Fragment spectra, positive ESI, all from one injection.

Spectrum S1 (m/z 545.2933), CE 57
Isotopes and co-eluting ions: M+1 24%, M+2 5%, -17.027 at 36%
56.050, 0.15 <C3H6N+>
68.050, 0.03
69.034, 0.04 <C4H5O+>
70.066, 1.00 <C4H8N+>
72.081, 0.02
74.061, 0.46 <C3H8NO+>
84.045, 0.22 <C4H6NO+>
84.081, 0.04 <C5H10N+>
86.097, 0.02
101.071, 0.03
112.076, 0.04 <C6H10NO+>
119.082, 0.23 <C4H11N2O2+>
140.071, 0.03
153.103, 0.03
171.113, 0.02
178.050, 0.02
181.097, 0.02
195.076, 0.04
199.108, 0.02
213.087, 0.03
215.139, 0.54 <C10H19N2O3+>
230.114, 0.24 <C9H16N3O4+>
298.177, 0.08 <C14H24N3O4+>
314.136, 0.02
316.187, 0.26 <C14H26N3O5+>
331.161, 0.26 <C13H23N4O6+>
527.283, 0.14 <C23H39N6O8+ (H2O lost)>
545.300, 0.02 <C23H41N6O9+ (precursor)>
Result: Likely formula C23H40N6O9 ([M+H]+, ion C23H41N6O9+). RT = 2.7 min

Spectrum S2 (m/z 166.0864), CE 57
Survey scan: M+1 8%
56.050, 0.27
74.024, 0.53
74.061, 0.02
75.027, 0.11
79.055, 0.03 <C6H7+ (C3H5NO2 lost)>
83.061, 0.02
91.055, 0.04 <C7H7+ (C2H5NO2 lost)>
93.070, 0.04 <C7H9+ (C2H3NO2 lost)>
95.050, 0.05 <C6H7O+ (C3H5NO lost)>
95.061, 0.02
102.055, 0.10
103.055, 0.27 <C8H7+ (CH5NO2 lost)>
105.045, 0.02
107.049, 0.02 <C7H7O+ (C2H5NO lost)>
110.072, 0.10
120.081, 1.00 <C8H10N+ (CH2O2 lost)>
131.049, 0.03
149.027, 0.08
166.085, 0.03 <C9H12NO2+ (precursor)>
Result: [M+H]+ of C9H11NO2. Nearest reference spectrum Phenylalanine, NC(Cc1ccccc1)C(=O)O; the fit is partial, so an isomer is as likely. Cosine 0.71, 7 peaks. RT = 2.8 min

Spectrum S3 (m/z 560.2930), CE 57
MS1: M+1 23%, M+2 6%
56.050, 0.09 <C3H6N+>
69.070, 0.03
70.066, 1.00 <C4H8N+>
74.061, 0.12 <C3H8NO+>
84.045, 0.10 <C4H6NO+>
85.029, 0.02
86.097, 0.17 <C5H12N+>
101.071, 0.03
102.055, 0.04
112.076, 0.04
140.071, 0.08 <C7H10NO2+>
168.065, 0.04
185.092, 0.02
199.108, 0.02
203.103, 0.12 <C8H15N2O4+>
217.118, 0.99 <C9H17N2O4+>
231.098, 0.23 <C9H15N2O5+>
330.203, 0.08 <C15H28N3O5+>
344.182, 0.07 <C15H26N3O6+>
Result: Likely formula C24H41N5O10 ([M+H]+, ion C24H42N5O10+). Class: Polypeptides. RT = 2.8 min.
Ranked candidates for C24H41N5O10 [M+H]+: CCC(C)C(NC(=O)C(CCC(=O)O)NC(=O)C(N)C(C)O)C(=O)N1CCCC1C(=O)NC(C(=O)O)C(C)O (in silico): 0.20; other: 0.80

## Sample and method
Instrument: Thermo Q Exactive HF hybrid Orbitrap
Treatment: Mefloquinehydrochloride
Dose: 20 µM
Material: bacterial growth medium
Medium: Brain Heart Infusion
Run type: medium control
Dataset: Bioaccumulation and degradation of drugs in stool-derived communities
